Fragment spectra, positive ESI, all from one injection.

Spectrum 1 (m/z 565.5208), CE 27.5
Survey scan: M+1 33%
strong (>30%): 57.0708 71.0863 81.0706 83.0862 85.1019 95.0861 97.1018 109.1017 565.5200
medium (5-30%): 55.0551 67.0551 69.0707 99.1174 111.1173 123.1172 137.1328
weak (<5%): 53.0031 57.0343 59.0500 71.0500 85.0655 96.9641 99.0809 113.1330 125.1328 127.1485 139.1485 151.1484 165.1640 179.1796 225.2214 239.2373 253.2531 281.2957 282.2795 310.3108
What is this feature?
Composition C36H69O4+; not identified further. Class: Glycerolipids. Eluted at 22.3 min.
Fragment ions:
- 565.5200 = precursor
- 151.1484 = C11H19+
- 125.1328 = C9H17+
- 111.1173 = C8H15+
- 109.1017 = C8H13+
- 99.1174 = C7H15+
- 97.1018 = C7H13+
- 95.0861 = C7H11+
- 85.1019 = C6H13+
- 83.0862 = C6H11+
- 81.0706 = C6H9+
- 71.0863 = C5H11+
- 69.0707 = C5H9+
- 67.0551 = C5H7+
- 57.0708 = C4H9+
- 55.0551 = C4H7+

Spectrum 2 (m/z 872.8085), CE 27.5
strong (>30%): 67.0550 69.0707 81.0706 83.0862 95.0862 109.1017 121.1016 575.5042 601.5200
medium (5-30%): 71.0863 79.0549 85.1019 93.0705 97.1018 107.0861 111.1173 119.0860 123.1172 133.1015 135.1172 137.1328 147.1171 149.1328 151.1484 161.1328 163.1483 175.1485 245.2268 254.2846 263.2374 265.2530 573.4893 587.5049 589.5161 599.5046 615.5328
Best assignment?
Composition C56H106NO5+; not identified further. Another ion of the same compound would help confirm this. Eluted at 22.3 min.
Fragment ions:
- 601.5200 = C39H69O4+
- 587.5049 = C38H67O4+
- 573.4893 = C37H65O4+
- 265.2530 = C18H33O+
- 263.2374 = C18H31O+
- 254.2846 = C17H36N+
- 245.2268 = C18H29+
- 175.1485 = C13H19+
- 163.1483 = C12H19+
- 161.1328 = C12H17+
- 151.1484 = C11H19+
- 147.1171 = C11H15+
- 133.1015 = C10H13+
- 119.0860 = C9H11+
- 111.1173 = C8H15+
- 109.1017 = C8H13+
- 107.0861 = C8H11+
- 97.1018 = C7H13+
- 95.0862 = C7H11+
- 93.0705 = C7H9+
- 85.1019 = C6H13+
- 83.0862 = C6H11+
- 81.0706 = C6H9+
- 79.0549 = C6H7+
- 71.0863 = C5H11+
- 69.0707 = C5H9+
- 67.0550 = C5H7+

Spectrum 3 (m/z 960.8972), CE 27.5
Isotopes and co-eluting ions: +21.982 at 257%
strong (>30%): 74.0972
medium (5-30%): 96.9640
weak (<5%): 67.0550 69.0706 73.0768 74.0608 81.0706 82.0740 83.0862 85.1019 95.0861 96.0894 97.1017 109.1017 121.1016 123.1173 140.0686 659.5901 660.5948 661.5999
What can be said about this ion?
Composition C61H118NO6+; not identified further. Eluted at 22.6 min.

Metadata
Source: Homo sapiens
MS platform: Thermo Q Exactive Orbitrap
Preparation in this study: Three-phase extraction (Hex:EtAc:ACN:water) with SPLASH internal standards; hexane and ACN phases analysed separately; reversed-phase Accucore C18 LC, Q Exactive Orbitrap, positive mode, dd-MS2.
Material: adipose tissue
Extract: hexane phase (neutral lipids)
Clinical group: healthy
Sample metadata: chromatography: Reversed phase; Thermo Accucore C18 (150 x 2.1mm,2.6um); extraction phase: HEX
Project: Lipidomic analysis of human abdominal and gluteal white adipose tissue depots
